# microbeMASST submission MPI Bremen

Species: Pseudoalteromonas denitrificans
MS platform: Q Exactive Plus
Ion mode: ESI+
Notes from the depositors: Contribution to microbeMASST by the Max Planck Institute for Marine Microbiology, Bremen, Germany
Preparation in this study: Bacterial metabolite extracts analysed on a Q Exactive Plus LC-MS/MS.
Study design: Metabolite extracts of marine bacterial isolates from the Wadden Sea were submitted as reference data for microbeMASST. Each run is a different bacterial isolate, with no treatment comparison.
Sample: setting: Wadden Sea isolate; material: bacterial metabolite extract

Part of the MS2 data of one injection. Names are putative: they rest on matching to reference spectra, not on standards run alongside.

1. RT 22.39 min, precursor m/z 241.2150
(55.0547,30.1) "C4H7+ (loss of C11H22O2)"|(57.0704,49.9) "C4H9+ (loss of C11H20O2)"|(69.0702,94.6) "C5H9+ (loss of C10H20O2)"|(71.0859,26.8) "C5H11+ (loss of C10H18O2)"|(83.0857,100.0) "C6H11+ (loss of C9H18O2)"|(85.1011,9.3) "C6H13+ (loss of C9H16O2)"|(91.9770,6.7)|(95.0855,14.1) "C7H11+ (loss of C8H18O2)"|
(97.1013,97.7) "C7H13+ (loss of C8H16O2)"|(111.1167,64.0) "C8H15+ (loss of C7H14O2)"|(121.1008,9.1) "C9H13+ (loss of C6H16O2)"|(123.1162,7.4) "C9H15+ (loss of C6H14O2)"|(125.1322,39.5) "C9H17+ (loss of C6H12O2)"|(135.1162,9.4)|(139.1485,7.2) "C10H19+ (loss of C5H10O2)"|(195.2104,7.8) "C14H27+ (loss of CH2O2)"|
(223.2042,7.9) "C15H27O+ (loss of H2O)"|(241.2154,32.1) "C15H29O2+ (precursor)"
Annotation: Composition C15H29O2+; not identified further.

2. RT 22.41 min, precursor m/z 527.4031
(57.0704,11.2) "C4H9+"|(70.0655,22.1) "C4H8N+"|(71.0857,6.1) "C5H11+"|(89.0599,13.1)|(93.0005,6.2)|(115.0864,100.0) "C5H11N2O+"|(116.0704,5.0) "C5H10NO2+"|(119.0498,3.3)|
(121.0314,10.4)|(135.1163,4.5) "C10H15+"|(165.0575,4.6)|(239.2993,3.1)|(277.1819,14.4) "C20H23N+•"|(319.2721,6.6)|(337.2840,31.9) "C20H37N2O2+ (loss of C9H18O4)"|(338.2661,10.1)|
(355.2940,11.8) "C20H39N2O3+ (loss of C9H16O3)"|(509.3912,6.3)
Annotation: C29H55N2O6+; most likely C29H54N2O6 as [M+H]+. No structure assigned. Likely class: Carboxylic acids and derivatives.

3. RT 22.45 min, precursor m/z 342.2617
(67.9046,3.0)|(71.0858,4.1) "C5H11+"|(81.0700,4.2) "C6H9+"|(93.0367,3.8)|(95.0858,4.2) "C7H11+"|(99.0804,10.6) "C6H11O+"|(116.0525,2.6)|(163.1109,3.4)|
(165.1273,11.8) "C11H17O+ (loss of C8H19NO3)"|(203.8665,2.4)|(203.8855,2.7)|(215.1791,3.1)|(233.1888,26.8) "C16H25O+ (loss of C3H11NO3)"|(261.1833,16.8) "C17H25O2+ (loss of C2H11NO2)"|(279.1942,100.0) "C17H27O3+ (loss of C2H9NO)"
Annotation: Composition C19H36NO4+; not identified further.

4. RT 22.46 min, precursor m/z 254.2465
(57.0704,27.0) "C4H9+ (loss of C12H23NO)"|(69.0702,30.9) "C5H9+ (loss of C11H23NO)"|(71.0859,17.5) "C5H11+ (loss of C11H21NO)"|(81.0702,23.0) "C6H9+ (loss of C10H23NO)"|(83.0858,52.1) "C6H11+ (loss of C10H21NO)"|(95.0856,23.9) "C7H11+ (loss of C9H21NO)"|(97.1012,44.5) "C7H13+ (loss of C9H19NO)"|(98.9842,25.6)|
(100.0757,16.1) "C5H10NO+ (loss of C11H22)"|(111.0803,15.9) "C7H11O+ (loss of C9H21N)"|(111.1167,19.6) "C8H15+ (loss of C8H17NO)"|(114.0911,22.7) "C6H12NO+ (loss of C10H20)"|(121.1010,18.2) "C9H13+ (loss of C7H19NO)"|(135.1162,22.0) "C10H15+ (loss of C6H17NO)"|(149.1318,20.5)|(219.2097,50.9) "C16H27+ (loss of H2O + NH3)"|
(237.2202,33.6) "C16H29O+ (loss of NH3)"|(254.2467,100.0) "C16H32NO+ (precursor)"
Annotation: Composition C16H32NO+; not identified further. Likely class: Fatty Acyls.

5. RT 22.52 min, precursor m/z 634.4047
(67.0545,9.9) "C5H7+"|(69.0701,7.4) "C5H9+"|(81.0701,17.3) "C6H9+"|(83.0856,9.4) "C6H11+"|(85.0649,9.1) "C5H9O+"|(86.0964,4.2) "C5H12N+"|(95.0856,19.8) "C7H11+"|(97.1011,4.1) "C7H13+"|
(109.1011,8.5) "C8H13+"|(121.1007,11.0) "C9H13+"|(123.1166,4.5) "C9H15+"|(135.1166,7.7) "C10H15+"|(147.1162,8.7) "C11H15+"|(165.1271,9.3) "C11H17O+"|(184.0726,100.0) "C5H15NO4P+"|(237.2213,4.2) "C16H29O+"|
(299.2549,4.2)|(493.3802,59.6) "C30H54O3P+ (loss of C2H7NO6)"
Annotation: Composition C32H61NO9P+; not identified further. Likely class: Glycerophospholipids.

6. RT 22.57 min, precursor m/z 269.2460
(57.0704,9.0) "C4H9+"|(69.0703,19.0) "C5H9+"|(71.0858,4.9) "C5H11+ (loss of C12H22O2)"|(81.0701,32.5) "C6H9+ (loss of C11H24O2)"|(83.0857,21.2) "C6H11+ (loss of C11H22O2)"|(95.0854,36.7) "C7H11+ (loss of C10H22O2)"|(97.1012,12.3) "C7H13+ (loss of C10H20O2)"|(107.0854,4.2) "C8H11+ (loss of C9H22O2)"|
(109.1009,23.7) "C8H13+ (loss of C9H20O2)"|(111.1163,7.8) "C8H15+ (loss of C9H18O2)"|(121.1007,12.5) "C9H13+ (loss of C8H20O2)"|(123.1166,11.4) "C9H15+ (loss of C8H18O2)"|(135.1161,12.3) "C10H15+ (loss of C7H18O2)"|(137.1317,12.8) "C10H17+ (loss of C7H16O2)"|(149.1317,10.6)|(163.1478,8.4)|
(233.2250,5.1) "C17H29+ (loss of 2 H2O)"|(269.2463,100.0) "C17H33O2+ (precursor)"
Annotation: Composition C17H33O2+; not identified further.

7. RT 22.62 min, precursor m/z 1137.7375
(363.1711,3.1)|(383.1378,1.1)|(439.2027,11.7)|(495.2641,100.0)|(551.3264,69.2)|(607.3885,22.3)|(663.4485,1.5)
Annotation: No annotation.

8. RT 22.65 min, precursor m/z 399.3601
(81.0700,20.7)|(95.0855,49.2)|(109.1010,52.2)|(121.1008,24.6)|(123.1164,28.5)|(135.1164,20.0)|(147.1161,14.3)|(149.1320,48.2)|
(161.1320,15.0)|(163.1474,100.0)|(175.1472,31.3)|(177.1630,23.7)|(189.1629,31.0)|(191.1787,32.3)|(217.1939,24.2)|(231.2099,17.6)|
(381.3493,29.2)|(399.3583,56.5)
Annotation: Unknown.

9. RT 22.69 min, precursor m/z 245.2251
(57.0704,0.8) "C4H9+ (loss of C14H20)"|(81.0698,0.9) "C6H9+ (loss of C12H20)"|(83.0856,1.6) "C6H11+ (loss of C12H18)"|(95.0853,3.0) "C7H11+ (loss of C11H18)"|(109.1010,4.4) "C8H13+ (loss of C10H16)"|(115.0389,1.6)|(121.1008,4.2) "C9H13+ (loss of C9H16)"|(123.1165,5.1) "C9H15+ (loss of C9H14)"|
(135.1165,5.0) "C10H15+ (loss of C8H14)"|(137.1319,2.7) "C10H17+ (loss of C8H12)"|(147.1156,0.9)|(149.1316,5.1) "C11H17+ (loss of C7H12)"|(161.1314,3.2) "C12H17+ (loss of C6H12)"|(163.1472,4.2) "C12H19+ (loss of C6H10)"|(175.1473,10.6) "C13H19+ (loss of C5H10)"|(189.1631,10.7) "C14H21+ (loss of C4H8)"|
(203.1780,2.3)|(245.2253,100.0) "C18H29+ (precursor)"
Annotation: Composition C18H29+; not identified further.

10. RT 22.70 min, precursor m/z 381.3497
(81.0699,8.8) "C6H9+"|(83.0858,3.9) "C6H11+"|(95.0856,17.2) "C7H11+"|(109.1010,21.1) "C8H13+"|(121.1008,4.2) "C9H13+"|(137.1316,10.2) "C10H17+"|(163.1475,10.5) "C12H19+"|(165.1631,10.0) "C12H21+"|
(177.1631,13.8) "C13H21+"|(203.1789,7.9) "C15H23+ (loss of C13H22)"|(217.1937,27.1) "C16H25+ (loss of C12H20)"|(229.1940,22.9) "C17H25+ (loss of C11H20)"|(231.2101,8.9) "C17H27+ (loss of C11H18)"|(243.2102,25.8) "C18H27+ (loss of C10H18)"|(257.2254,11.9) "C19H29+ (loss of C9H16)"|(285.2573,8.0) "C21H33+ (loss of C7H12)"|
(311.2711,4.3)|(381.3497,100.0) "C28H45+ (precursor)"
Annotation: Composition C28H45+; not identified further. Likely class: Steroids and steroid derivatives.

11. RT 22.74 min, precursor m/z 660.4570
(67.0546,11.0) "C5H7+"|(69.0703,15.2) "C5H9+"|(81.0701,19.0) "C6H9+"|(83.0857,18.4) "C6H11+"|(95.0855,15.2) "C7H11+"|(97.1012,11.8) "C7H13+"|(109.1011,14.0) "C8H13+"|(111.1167,7.9) "C8H15+"|
(121.1008,21.3) "C9H13+"|(123.1165,15.9) "C9H15+"|(135.1163,19.6) "C10H15+"|(149.1320,7.4) "C11H17+"|(184.0726,5.7) "C5H15NO4P+"|(205.1944,10.9) "C15H25+"|(223.2047,27.5) "C15H27O+"|(266.2468,8.4) "C17H32NO+"|
(297.2407,9.0) "C18H33O3+"|(519.4390,100.0) "C33H59O4+ (loss of C2H8NO4P)"
Annotation: Composition C35H67NO8P+; not identified further. Likely class: Glycerophospholipids.

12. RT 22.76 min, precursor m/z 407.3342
(57.0704,29.7) "C4H9+"|(69.0701,3.0) "C5H9+"|(71.0858,29.8) "C5H11+"|(73.0652,3.4) "C4H9O+"|(83.0858,2.2) "C6H11+"|(85.1014,23.0) "C6H13+"|(89.0598,100.0)|(97.1012,1.9) "C7H13+"|
(99.1171,1.6) "C7H15+"|(107.0697,2.4)|(130.0858,2.4)|(133.0853,31.8)|(143.1552,1.5)|(151.0965,1.8) "C6H15O4+"|(177.1107,1.7)
Annotation: Laureth-5, C22H46O6, [M+H]+, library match (level 2). SMILES CCCCCCCCCCCCOCCOCCOCCOCCOCCO Chain, branch and double-bond positions are not determined.

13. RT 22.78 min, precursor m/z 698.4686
(74.0965,3.7)|(81.0699,10.6) "C6H9+"|(83.0859,4.4) "C6H11+"|(95.0854,10.5) "C7H11+"|(97.1009,4.8) "C7H13+"|(106.0494,4.1) "C3H8NO3+"|(120.9658,83.6)|(121.1010,3.7)|
(123.1163,3.7)|(135.1161,3.7)|(145.0602,4.2)|(156.0325,4.9)|(164.0076,100.0) "C2H8NNaO4P+"|(237.2195,11.7) "C14H30NaO+"|(413.2043,4.9) "C19H35NaO6P+"|(535.4706,89.1)|
(543.3990,32.3)|(557.4514,67.0) "C34H62NaO4+ (loss of C2H8NO4P)"
Annotation: C36H70NNaO8P+; most likely C36H70NO8P as [M+Na]+. No structure assigned. Likely class: Glycerophospholipids.

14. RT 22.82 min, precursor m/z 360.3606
(58.0656,2.7) "C3H8N+"|(67.9021,0.8)|(81.1002,0.5)|(91.0543,15.9) "C7H7+"|(104.0704,0.6)|(130.8723,0.5)|(146.9801,0.5)|(268.2989,16.3) "C18H38N+ (loss of C7H8)"|
(360.3607,100.0) "C25H46N+ (precursor)"
Annotation: Composition C25H46N+; not identified further. Likely class: Benzene and substituted derivatives.

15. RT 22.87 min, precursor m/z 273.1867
(55.0548,14.9) "C4H7+"|(57.0704,12.4) "C4H9+"|(61.0112,21.6) "C2H5S+"|(67.0546,8.3) "C5H7+"|(69.0703,49.8) "C5H9+"|(75.0267,8.3) "C3H7S+ (loss of C12H22O2)"|(81.0701,14.5) "C6H9+ (loss of C9H20O2S)"|(83.0857,43.3) "C6H11+ (loss of C9H18O2S)"|
(95.0856,20.9) "C7H11+ (loss of C8H18O2S)"|(97.1012,33.0) "C7H13+ (loss of C8H16O2S)"|(107.0853,7.1) "C8H11+ (loss of C7H18O2S)"|(109.1010,18.0) "C8H13+ (loss of C7H16O2S)"|(111.1166,13.2) "C8H15+ (loss of C7H14O2S)"|(121.1009,12.5) "C9H13+ (loss of C6H16O2S)"|(133.1007,9.1) "C10H13+ (loss of C5H16O2S)"|(135.1164,8.3) "C10H15+ (loss of C5H14O2S)"|
(245.1924,23.3) "C14H29OS+ (loss of CO)"|(273.1885,100.0) "C15H29O2S+ (precursor)"
Annotation: Level 4: C15H29O2S+.

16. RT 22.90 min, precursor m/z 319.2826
(57.0705,39.0) "C4H9+"|(66.9084,4.2)|(66.9121,4.5)|(67.0546,3.7)|(71.0860,24.9) "C5H11+"|(81.0701,9.5)|(83.0859,6.3)|(85.1014,20.5) "C6H13+"|
(89.0599,100.0)|(95.0857,13.1)|(97.1012,2.6) "C7H13+"|(109.1011,7.2)|(121.1009,2.2)|(123.1167,3.0)|(133.0853,13.6)|(137.1322,2.0)|
(151.0958,15.2) "C6H15O4+ (loss of C12H24)"|(301.2890,3.6)
Annotation: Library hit: Triethylene Glycol Monododecyl Ether; C18H38O4; [M+H]+; CCCCCCCCCCCCOCCOCCOCCO. Chain, branch and double-bond positions are not determined.

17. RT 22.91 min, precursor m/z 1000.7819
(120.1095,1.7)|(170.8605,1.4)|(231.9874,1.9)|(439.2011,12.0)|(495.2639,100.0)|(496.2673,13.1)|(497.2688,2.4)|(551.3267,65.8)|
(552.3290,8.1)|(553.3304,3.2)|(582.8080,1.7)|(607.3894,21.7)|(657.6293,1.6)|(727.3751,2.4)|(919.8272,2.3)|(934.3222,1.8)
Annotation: No confident match or formula.

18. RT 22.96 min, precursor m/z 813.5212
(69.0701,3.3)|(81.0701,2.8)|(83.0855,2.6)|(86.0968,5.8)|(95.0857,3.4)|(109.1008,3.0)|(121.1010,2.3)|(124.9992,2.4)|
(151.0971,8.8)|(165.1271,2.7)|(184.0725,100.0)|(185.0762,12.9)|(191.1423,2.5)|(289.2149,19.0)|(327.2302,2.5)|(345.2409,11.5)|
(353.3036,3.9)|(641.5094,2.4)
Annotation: No annotation.

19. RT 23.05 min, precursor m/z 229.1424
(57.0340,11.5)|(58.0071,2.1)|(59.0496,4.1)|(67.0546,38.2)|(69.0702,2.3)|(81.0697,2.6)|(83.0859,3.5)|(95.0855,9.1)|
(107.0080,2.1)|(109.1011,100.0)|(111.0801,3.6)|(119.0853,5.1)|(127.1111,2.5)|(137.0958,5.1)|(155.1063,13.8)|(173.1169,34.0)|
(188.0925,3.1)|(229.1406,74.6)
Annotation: No annotation.

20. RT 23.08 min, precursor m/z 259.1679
(67.8990,7.8)|(79.0544,10.5) "C6H7+ (loss of C11H16O2)"|(81.0700,8.9) "C6H9+ (loss of C11H14O2)"|(91.0546,15.8) "C7H7+ (loss of C10H16O2)"|(93.0698,7.8) "C7H9+ (loss of C10H14O2)"|(95.0855,9.2) "C7H11+ (loss of C10H12O2)"|(105.0696,6.2) "C8H9+ (loss of C9H14O2)"|(117.0696,56.3) "C9H9+ (loss of C8H14O2)"|
(121.1009,6.1) "C9H13+ (loss of C8H10O2)"|(131.0850,49.9) "C10H11+ (loss of C7H12O2)"|(145.1007,20.2) "C11H13+ (loss of C6H10O2)"|(157.1008,8.7) "C12H13+ (loss of C5H10O2)"|(159.1158,6.6) "C12H15+ (loss of C5H8O2)"|(181.1006,9.1) "C14H13+ (loss of C3H10O2)"|(199.1468,9.9)|(223.1477,28.2) "C17H19+ (loss of 2 H2O)"|
(241.1577,31.6) "C17H21O+ (loss of H2O)"|(259.1688,100.0) "C17H23O2+ (precursor)"
Annotation: Composition C17H23O2+; not identified further.
